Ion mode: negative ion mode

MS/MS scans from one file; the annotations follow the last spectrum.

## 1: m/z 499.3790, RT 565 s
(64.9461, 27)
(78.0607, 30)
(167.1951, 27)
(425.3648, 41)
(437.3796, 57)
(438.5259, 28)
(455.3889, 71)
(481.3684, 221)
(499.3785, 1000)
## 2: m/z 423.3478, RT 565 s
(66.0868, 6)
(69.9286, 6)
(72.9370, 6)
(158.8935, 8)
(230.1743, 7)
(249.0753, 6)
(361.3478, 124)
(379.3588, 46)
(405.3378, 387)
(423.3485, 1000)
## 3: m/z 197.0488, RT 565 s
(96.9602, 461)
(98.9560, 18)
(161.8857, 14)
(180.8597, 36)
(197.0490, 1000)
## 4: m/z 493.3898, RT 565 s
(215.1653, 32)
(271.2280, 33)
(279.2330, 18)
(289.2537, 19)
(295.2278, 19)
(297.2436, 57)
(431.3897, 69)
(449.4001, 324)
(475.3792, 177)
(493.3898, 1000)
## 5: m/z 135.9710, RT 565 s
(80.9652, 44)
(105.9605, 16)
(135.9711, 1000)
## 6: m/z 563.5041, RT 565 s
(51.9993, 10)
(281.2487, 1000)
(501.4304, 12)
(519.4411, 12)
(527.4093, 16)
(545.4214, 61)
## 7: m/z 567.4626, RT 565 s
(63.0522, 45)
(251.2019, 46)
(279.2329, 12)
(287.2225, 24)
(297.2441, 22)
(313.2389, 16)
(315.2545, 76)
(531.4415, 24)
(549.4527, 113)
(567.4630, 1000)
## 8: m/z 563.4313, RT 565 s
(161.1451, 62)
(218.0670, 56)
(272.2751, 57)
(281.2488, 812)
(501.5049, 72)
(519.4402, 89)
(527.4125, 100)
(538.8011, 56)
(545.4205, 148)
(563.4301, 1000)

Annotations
1 (499.3790): Composition C32H51O4-; not identified further.
Annotated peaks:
437.3796 C31H49O- (CH2O3 lost)
455.3889 C31H51O2- (CO2 lost)
481.3684 C32H49O3- (H2O lost)
499.3785 C32H51O4- (precursor)
2 (423.3478): C26H47O4-; most likely C26H48O4 as [M-H]-. No structure assigned.
Annotated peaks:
361.3478 C25H45O- (CH2O3 lost)
379.3588 C25H47O2- (CO2 lost)
405.3378 C26H45O3- (H2O lost)
423.3485 C26H47O4- (precursor)
3 (197.0488): C6H13O5S-; most likely C6H14O5S as [M-H]-. No structure assigned. Likely class: Organic sulfuric acids and derivatives.
Annotated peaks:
96.9602 HO4S-
197.0490 C6H13O5S- (precursor)
4 (493.3898): Composition C30H53O5-; not identified further.
Annotated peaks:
215.1653 C12H23O3-
271.2280 C16H31O3-
279.2330 C18H31O2-
289.2537 C20H33O-
295.2278 C18H31O3-
297.2436 C18H33O3-
431.3897 C29H51O2- (CH2O3 lost)
449.4001 C29H53O3- (CO2 lost)
475.3792 C30H51O4- (H2O lost)
493.3898 C30H53O5- (precursor)
5 (135.9710): C2H2NO4S-; most likely C2H3NO4S as [M-H]-. No structure assigned.
Structure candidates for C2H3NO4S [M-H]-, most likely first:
isocyanatomethanesulfonic acid, O=C=NCS(=O)(=O)O: 19%
O=C1COS(=O)(=O)N1 (in silico): 5%
something else: 76%
Annotated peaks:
80.9652 HO3S- (C2HNO lost)
105.9605 CNO3S- (CH2O lost)
135.9711 C2H2NO4S- (precursor)
6 (563.5041): Composition C36H67O4-; not identified further.
Annotated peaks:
281.2487 C18H33O2-
7 (567.4626): Composition C34H63O6-; not identified further.
Annotated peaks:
251.2019 C16H27O2-
279.2329 C18H31O2-
287.2225 C16H31O4-
297.2441 C18H33O3-
313.2389 C18H33O4-
315.2545 C18H35O4-
531.4415 C34H59O4- (2 H2O lost)
549.4527 C34H61O5- (H2O lost)
567.4630 C34H63O6- (precursor)
8 (563.4313): Composition C34H59O6-; not identified further.
Structure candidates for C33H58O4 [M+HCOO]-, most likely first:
CCCCCCCCC=CCCCCCCCC(=O)OCC1=CCC2(C)CC(O)C(O)(C(C)C)C2CC1: 11%
something else: 89%
Annotated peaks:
281.2488 C18H33O2-
527.4125 C34H55O4- (2 H2O lost)
545.4205 C34H57O5- (H2O lost)
563.4301 C34H59O6- (precursor)
